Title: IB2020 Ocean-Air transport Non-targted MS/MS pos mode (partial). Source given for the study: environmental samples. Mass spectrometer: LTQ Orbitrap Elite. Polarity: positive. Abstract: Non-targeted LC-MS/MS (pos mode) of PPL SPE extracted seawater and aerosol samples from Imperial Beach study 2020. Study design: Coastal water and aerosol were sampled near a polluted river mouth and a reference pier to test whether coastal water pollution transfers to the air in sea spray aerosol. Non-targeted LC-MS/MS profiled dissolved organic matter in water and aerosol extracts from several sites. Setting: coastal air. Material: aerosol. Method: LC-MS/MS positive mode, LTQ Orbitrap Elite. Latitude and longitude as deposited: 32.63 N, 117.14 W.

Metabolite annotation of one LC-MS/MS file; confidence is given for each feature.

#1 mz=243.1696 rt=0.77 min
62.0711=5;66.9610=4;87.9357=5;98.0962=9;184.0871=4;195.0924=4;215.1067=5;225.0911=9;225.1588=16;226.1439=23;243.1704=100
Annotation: Ion formula C12H23N2O3+; adduct and structure open. (p = 0.91).
Chance of each structure for C12H22N2O3 [M+H]+: 6% CC(CN)CC(=O)N1CCCCC1(C)C(=O)O; 4% CCC1(C(=O)O)CCCN1C(=O)C(C)CCN; 90% none of these
Fragment ions: 243.1704: C12H23N2O3+ (precursor); 226.1439: C12H20NO3+ (loss of NH3); 225.1588: C12H21N2O2+ (loss of H2O); 98.0962: C6H12N+ (loss of C6H11NO3)

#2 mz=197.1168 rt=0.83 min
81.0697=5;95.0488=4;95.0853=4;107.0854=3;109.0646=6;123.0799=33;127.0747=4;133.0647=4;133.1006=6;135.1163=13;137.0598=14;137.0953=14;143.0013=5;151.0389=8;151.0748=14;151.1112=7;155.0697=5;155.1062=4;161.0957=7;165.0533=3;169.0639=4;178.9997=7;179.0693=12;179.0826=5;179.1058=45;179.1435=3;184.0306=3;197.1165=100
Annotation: C11H17O3+; most likely C11H16O3 as [M+H]+. No structure assigned. (p = 0.92).
Chance of each structure for C11H16O3 [M+H]+: 14% Loliolide, CC1(C)CC(O)CC2(C)OC(=O)C=C12; 86% none of these
Fragment ions: 197.1165: C11H17O3+ (precursor); 179.1058: C11H15O2+ (loss of H2O); 161.0957: C11H13O+ (loss of 2 H2O); 155.1062: C9H15O2+ (loss of C2H2O); 155.0697: C8H11O3+ (loss of C3H6); 151.1112: C10H15O+ (loss of CH2O2); 151.0748: C9H11O2+ (loss of C2H6O); 137.0953: C9H13O+ (loss of C2H4O2); 137.0598: C8H9O2+ (loss of C3H8O); 135.1163: C10H15+ (loss of CH2O3); 133.1006: C10H13+ (loss of CH2O2 + H2O); 133.0647: C9H9O+ (loss of C2H8O2); 127.0747: C7H11O2+ (loss of C4H6O); 123.0799: C8H11O+ (loss of C3H6O2); 109.0646: C7H9O+ (loss of C4H8O2); 107.0854: C8H11+ (loss of C3H6O3); 95.0853: C7H11+ (loss of C4H6O3); 95.0488: C6H7O+ (loss of C5H10O2); 81.0697: C6H9+ (loss of C5H8O3)

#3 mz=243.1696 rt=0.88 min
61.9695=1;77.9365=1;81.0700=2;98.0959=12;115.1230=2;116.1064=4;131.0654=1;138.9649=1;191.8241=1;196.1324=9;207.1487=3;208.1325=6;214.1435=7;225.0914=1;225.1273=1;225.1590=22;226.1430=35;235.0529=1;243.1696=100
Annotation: Ion formula C12H23N2O3+; adduct and structure open. (p = 0.99).
Fragment ions: 243.1696: C12H23N2O3+ (precursor); 226.1430: C12H20NO3+ (loss of NH3); 225.1590: C12H21N2O2+ (loss of H2O); 214.1435: C11H20NO3+ (loss of CH3N); 208.1325: C12H18NO2+ (loss of H2O + NH3); 207.1487: C12H19N2O+ (loss of 2 H2O); 196.1324: C11H18NO2+ (loss of CH5NO); 116.1064: C6H14NO+ (loss of C6H9NO2); 115.1230: C6H15N2+ (loss of C6H8O3); 98.0959: C6H12N+ (loss of C6H11NO3); 81.0700: C6H9+ (loss of C6H14N2O3)

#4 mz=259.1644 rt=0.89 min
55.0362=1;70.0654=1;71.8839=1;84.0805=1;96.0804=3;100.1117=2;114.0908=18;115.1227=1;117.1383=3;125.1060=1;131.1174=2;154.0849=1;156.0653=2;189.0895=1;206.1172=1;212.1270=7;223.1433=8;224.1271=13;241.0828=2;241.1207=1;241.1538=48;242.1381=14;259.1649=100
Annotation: C12H23N2O4+; most likely C12H22N2O4 as [M+H]+. No structure assigned. (p = 0.78).
Fragment ions: 259.1649: C12H23N2O4+ (precursor); 242.1381: C12H20NO4+ (loss of NH3); 241.1538: C12H21N2O3+ (loss of H2O); 224.1271: C12H18NO3+ (loss of H2O + NH3); 223.1433: C12H19N2O2+ (loss of 2 H2O); 212.1270: C11H18NO3+ (loss of CH5NO); 117.1383: C6H17N2+ (loss of C6H6O4); 114.0908: C6H12NO+ (loss of C6H11NO3); 96.0804: C6H10N+ (loss of C6H13NO4)

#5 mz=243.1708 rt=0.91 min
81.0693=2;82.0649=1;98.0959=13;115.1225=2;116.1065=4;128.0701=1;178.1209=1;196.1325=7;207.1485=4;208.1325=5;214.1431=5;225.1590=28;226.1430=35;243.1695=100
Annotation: Ion formula C12H23N2O3+; adduct and structure open. (p = 0.99).
Fragment ions: 243.1695: C12H23N2O3+ (precursor); 226.1430: C12H20NO3+ (loss of NH3); 225.1590: C12H21N2O2+ (loss of H2O); 214.1431: C11H20NO3+ (loss of CH3N); 208.1325: C12H18NO2+ (loss of H2O + NH3); 207.1485: C12H19N2O+ (loss of 2 H2O); 196.1325: C11H18NO2+ (loss of CH5NO); 116.1065: C6H14NO+ (loss of C6H9NO2); 115.1225: C6H15N2+ (loss of C6H8O3); 98.0959: C6H12N+ (loss of C6H11NO3); 81.0693: C6H9+ (loss of C6H14N2O3)

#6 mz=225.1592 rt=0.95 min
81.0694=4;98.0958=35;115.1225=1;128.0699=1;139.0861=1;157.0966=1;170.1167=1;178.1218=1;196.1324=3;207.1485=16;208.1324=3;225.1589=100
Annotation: Ion formula C12H21N2O2+; adduct and structure open. (p = 1.00).
Fragment ions: 225.1589: C12H21N2O2+ (precursor); 208.1324: C12H18NO2+ (loss of NH3); 207.1485: C12H19N2O+ (loss of H2O); 196.1324: C11H18NO2+ (loss of CH3N); 98.0958: C6H12N+ (loss of C6H9NO2); 81.0694: C6H9+ (loss of C6H12N2O2)

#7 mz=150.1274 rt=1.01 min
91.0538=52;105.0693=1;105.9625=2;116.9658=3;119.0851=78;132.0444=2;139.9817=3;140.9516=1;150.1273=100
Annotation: Ion formula C10H16N+; adduct and structure open. Class: Benzene and substituted derivatives. (p = 1.00).
Fragment ions: 150.1273: C10H16N+ (precursor); 119.0851: C9H11+ (loss of CH5N); 91.0538: C7H7+ (loss of C3H9N)

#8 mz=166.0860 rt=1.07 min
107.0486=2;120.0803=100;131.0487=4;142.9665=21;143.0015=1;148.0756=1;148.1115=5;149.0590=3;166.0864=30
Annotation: Ion formula C9H12NO2+; adduct and structure open. (p = 1.00).
Fragment ions: 166.0864: C9H12NO2+ (precursor); 131.0487: C9H7O+ (loss of H2O + NH3); 120.0803: C8H10N+ (loss of CH2O2)

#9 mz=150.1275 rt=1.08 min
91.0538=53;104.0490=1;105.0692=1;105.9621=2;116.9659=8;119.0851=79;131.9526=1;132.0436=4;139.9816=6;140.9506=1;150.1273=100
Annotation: Ion formula C10H16N+; adduct and structure open. Class: Benzene and substituted derivatives. (p = 1.00).
Fragment ions: 150.1273: C10H16N+ (precursor); 119.0851: C9H11+ (loss of CH5N); 91.0538: C7H7+ (loss of C3H9N)

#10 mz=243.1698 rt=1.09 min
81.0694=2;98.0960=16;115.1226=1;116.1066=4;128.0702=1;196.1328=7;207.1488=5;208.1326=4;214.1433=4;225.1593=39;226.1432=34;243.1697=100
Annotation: Ion formula C12H23N2O3+; adduct and structure open. (p = 0.99).
Fragment ions: 243.1697: C12H23N2O3+ (precursor); 226.1432: C12H20NO3+ (loss of NH3); 225.1593: C12H21N2O2+ (loss of H2O); 214.1433: C11H20NO3+ (loss of CH3N); 208.1326: C12H18NO2+ (loss of H2O + NH3); 207.1488: C12H19N2O+ (loss of 2 H2O); 196.1328: C11H18NO2+ (loss of CH5NO); 116.1066: C6H14NO+ (loss of C6H9NO2); 98.0960: C6H12N+ (loss of C6H11NO3); 81.0694: C6H9+ (loss of C6H14N2O3)

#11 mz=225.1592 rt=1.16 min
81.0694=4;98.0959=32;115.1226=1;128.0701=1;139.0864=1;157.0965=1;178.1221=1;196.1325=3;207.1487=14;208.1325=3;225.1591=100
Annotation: Ion formula C12H21N2O2+; adduct and structure open. (p = 1.00).
Fragment ions: 225.1591: C12H21N2O2+ (precursor); 208.1325: C12H18NO2+ (loss of NH3); 207.1487: C12H19N2O+ (loss of H2O); 196.1325: C11H18NO2+ (loss of CH3N); 98.0959: C6H12N+ (loss of C6H9NO2); 81.0694: C6H9+ (loss of C6H12N2O2)

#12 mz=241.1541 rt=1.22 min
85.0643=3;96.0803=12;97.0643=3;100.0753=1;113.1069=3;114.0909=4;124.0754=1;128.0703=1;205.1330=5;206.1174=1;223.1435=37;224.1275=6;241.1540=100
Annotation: Ion formula C12H21N2O3+; adduct and structure open. (p = 1.00).
Fragment ions: 241.1540: C12H21N2O3+ (precursor); 224.1275: C12H18NO3+ (loss of NH3); 223.1435: C12H19N2O2+ (loss of H2O); 205.1330: C12H17N2O+ (loss of 2 H2O); 114.0909: C6H12NO+ (loss of C6H9NO2); 113.1069: C6H13N2+ (loss of C6H8O3); 97.0643: C6H9O+ (loss of C6H12N2O2); 96.0803: C6H10N+ (loss of C6H11NO3); 85.0643: C5H9O+ (loss of C7H12N2O2)

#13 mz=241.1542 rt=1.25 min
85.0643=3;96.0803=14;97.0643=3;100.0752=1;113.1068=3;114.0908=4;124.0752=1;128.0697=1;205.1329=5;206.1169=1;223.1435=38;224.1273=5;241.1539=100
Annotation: Ion formula C12H21N2O3+; adduct and structure open. (p = 1.00).
Fragment ions: 241.1539: C12H21N2O3+ (precursor); 224.1273: C12H18NO3+ (loss of NH3); 223.1435: C12H19N2O2+ (loss of H2O); 205.1329: C12H17N2O+ (loss of 2 H2O); 114.0908: C6H12NO+ (loss of C6H9NO2); 113.1068: C6H13N2+ (loss of C6H8O3); 97.0643: C6H9O+ (loss of C6H12N2O2); 96.0803: C6H10N+ (loss of C6H11NO3); 85.0643: C5H9O+ (loss of C7H12N2O2)

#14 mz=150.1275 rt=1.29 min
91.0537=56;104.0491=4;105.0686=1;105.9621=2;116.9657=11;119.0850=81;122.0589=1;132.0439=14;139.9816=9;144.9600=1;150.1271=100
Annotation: Ion formula C10H16N+; adduct and structure open. Class: Benzene and substituted derivatives. (p = 1.00).
Fragment ions: 150.1271: C10H16N+ (precursor); 119.0850: C9H11+ (loss of CH5N); 91.0537: C7H7+ (loss of C3H9N)

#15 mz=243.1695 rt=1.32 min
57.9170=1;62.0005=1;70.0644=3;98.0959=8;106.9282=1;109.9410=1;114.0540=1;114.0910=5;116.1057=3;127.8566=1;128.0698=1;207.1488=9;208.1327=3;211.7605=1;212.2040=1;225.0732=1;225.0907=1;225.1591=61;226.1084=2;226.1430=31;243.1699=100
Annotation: C12H23N2O3+; most likely C12H22N2O3 as [M+H]+. No structure assigned. (p = 0.85).
Chance of each structure for C12H22N2O3 [M+H]+: 14% NCCCCCCNC(=O)CC=CCC(=O)O (in silico); 86% none of these
Fragment ions: 243.1699: C12H23N2O3+ (precursor); 226.1430: C12H20NO3+ (loss of NH3); 225.1591: C12H21N2O2+ (loss of H2O); 208.1327: C12H18NO2+ (loss of H2O + NH3); 207.1488: C12H19N2O+ (loss of 2 H2O); 116.1057: C6H14NO+ (loss of C6H9NO2); 114.0910: C6H12NO+ (loss of C6H11NO2); 98.0959: C6H12N+ (loss of C6H11NO3); 70.0644: C4H8N+ (loss of C8H15NO3)

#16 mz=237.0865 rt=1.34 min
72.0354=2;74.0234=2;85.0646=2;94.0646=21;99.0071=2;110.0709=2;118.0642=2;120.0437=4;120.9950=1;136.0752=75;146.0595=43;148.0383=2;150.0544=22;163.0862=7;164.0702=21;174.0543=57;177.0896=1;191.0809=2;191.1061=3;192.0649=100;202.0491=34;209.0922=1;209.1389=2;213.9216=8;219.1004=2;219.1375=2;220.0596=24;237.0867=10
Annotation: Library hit: Formylkynurenine; C11H12N2O4; [M+H]+; NC(CC(=O)c1ccccc1NC=O)C(=O)O. Regioisomers cannot be ruled out by MS2. (Organic oxygen compounds > Organooxygen compounds).
Fragment ions: 237.0867: C11H13N2O4+ (precursor); 220.0596: C11H10NO4+ (loss of NH3); 202.0491: C11H8NO3+ (loss of H2O + NH3); 192.0649: C10H10NO3+ (loss of CH3NO); 191.0809: C10H11N2O2+ (loss of CH2O2); 174.0543: C10H8NO2+ (loss of CH5NO2); 164.0702: C9H10NO2+ (*CC(=O)c1ccccc1NC=O); 163.0862: C9H11N2O+ (loss of C2H2O3); 150.0544: C8H8NO2+ (*C(=O)c1ccccc1NC=O); 148.0383: C8H6NO2+ (*C(=O)c1ccccc1NC=O); 146.0595: C9H8NO+ (loss of C2H5NO3); 136.0752: C8H10NO+ (loss of C3H3NO3); 120.0437: C7H6NO+ (*c1ccccc1NC=O); 118.0642: C8H8N+ (loss of C3H5NO4); 99.0071: C4H3O3+ (loss of C7H10N2O); 94.0646: C6H8N+ (loss of C5H5NO4); 74.0234: C2H4NO2+ (loss of C9H9NO2)

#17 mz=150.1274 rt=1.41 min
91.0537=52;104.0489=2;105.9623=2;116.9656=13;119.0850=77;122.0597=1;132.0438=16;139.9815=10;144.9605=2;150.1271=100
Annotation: Ion formula C10H16N+; adduct and structure open. Class: Benzene and substituted derivatives. (p = 1.00).
Fragment ions: 150.1271: C10H16N+ (precursor); 119.0850: C9H11+ (loss of CH5N); 91.0537: C7H7+ (loss of C3H9N)

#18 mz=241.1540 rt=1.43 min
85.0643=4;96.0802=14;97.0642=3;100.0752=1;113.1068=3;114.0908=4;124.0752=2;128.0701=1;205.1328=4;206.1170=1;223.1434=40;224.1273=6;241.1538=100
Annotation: Ion formula C12H21N2O3+; adduct and structure open. (p = 1.00).
Fragment ions: 241.1538: C12H21N2O3+ (precursor); 224.1273: C12H18NO3+ (loss of NH3); 223.1434: C12H19N2O2+ (loss of H2O); 205.1328: C12H17N2O+ (loss of 2 H2O); 114.0908: C6H12NO+ (loss of C6H9NO2); 113.1068: C6H13N2+ (loss of C6H8O3); 97.0642: C6H9O+ (loss of C6H12N2O2); 96.0802: C6H10N+ (loss of C6H11NO3); 85.0643: C5H9O+ (loss of C7H12N2O2)

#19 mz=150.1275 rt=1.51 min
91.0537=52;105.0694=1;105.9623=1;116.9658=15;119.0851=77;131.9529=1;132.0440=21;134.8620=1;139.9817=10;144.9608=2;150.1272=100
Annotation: Ion formula C10H16N+; adduct and structure open. Class: Benzene and substituted derivatives. (p = 1.00).
Fragment ions: 150.1272: C10H16N+ (precursor); 119.0851: C9H11+ (loss of CH5N); 91.0537: C7H7+ (loss of C3H9N)

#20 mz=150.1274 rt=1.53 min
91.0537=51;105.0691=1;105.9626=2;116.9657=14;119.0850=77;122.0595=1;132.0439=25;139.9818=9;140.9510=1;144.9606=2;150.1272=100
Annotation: Ion formula C10H16N+; adduct and structure open. Class: Benzene and substituted derivatives. (p = 1.00).
Fragment ions: 150.1272: C10H16N+ (precursor); 119.0850: C9H11+ (loss of CH5N); 91.0537: C7H7+ (loss of C3H9N)

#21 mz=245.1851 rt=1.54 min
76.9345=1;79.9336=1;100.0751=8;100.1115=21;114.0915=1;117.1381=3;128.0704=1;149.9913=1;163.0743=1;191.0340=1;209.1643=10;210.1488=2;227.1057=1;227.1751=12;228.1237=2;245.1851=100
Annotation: C12H25N2O3+; most likely C12H24N2O3 as [M+H]+. No structure assigned. (p = 0.95).
Chance of each structure for C12H24N2O3 [M+H]+: 22% 6-(6-aminohexylamino)-6-oxohexanoic acid, NCCCCCCNC(=O)CCCCC(=O)O (in silico); 78% none of these
Fragment ions: 245.1851: C12H25N2O3+ (precursor); 227.1751: C12H23N2O2+ (loss of H2O); 210.1488: C12H20NO2+ (loss of H2O + NH3); 209.1643: C12H21N2O+ (loss of 2 H2O); 117.1381: C6H17N2+ (loss of C6H8O3); 100.1115: C6H14N+ (loss of C6H11NO3); 100.0751: C5H10NO+ (loss of C7H15NO2)

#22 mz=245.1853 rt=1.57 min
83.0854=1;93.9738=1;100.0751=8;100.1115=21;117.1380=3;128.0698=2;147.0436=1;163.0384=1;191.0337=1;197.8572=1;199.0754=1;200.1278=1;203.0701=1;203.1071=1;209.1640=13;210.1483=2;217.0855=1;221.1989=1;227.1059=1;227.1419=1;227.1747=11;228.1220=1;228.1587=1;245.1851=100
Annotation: C12H25N2O3+; most likely C12H24N2O3 as [M+H]+. No structure assigned. (p = 0.95).
Chance of each structure for C12H24N2O3 [M+H]+: 22% 6-(6-aminohexylamino)-6-oxohexanoic acid, NCCCCCCNC(=O)CCCCC(=O)O (in silico); 78% none of these
Fragment ions: 245.1851: C12H25N2O3+ (precursor); 227.1747: C12H23N2O2+ (loss of H2O); 210.1483: C12H20NO2+ (loss of H2O + NH3); 209.1640: C12H21N2O+ (loss of 2 H2O); 128.0698: C6H10NO2+ (loss of C6H15NO); 117.1380: C6H17N2+ (loss of C6H8O3); 100.1115: C6H14N+ (loss of C6H11NO3); 100.0751: C5H10NO+ (loss of C7H15NO2)
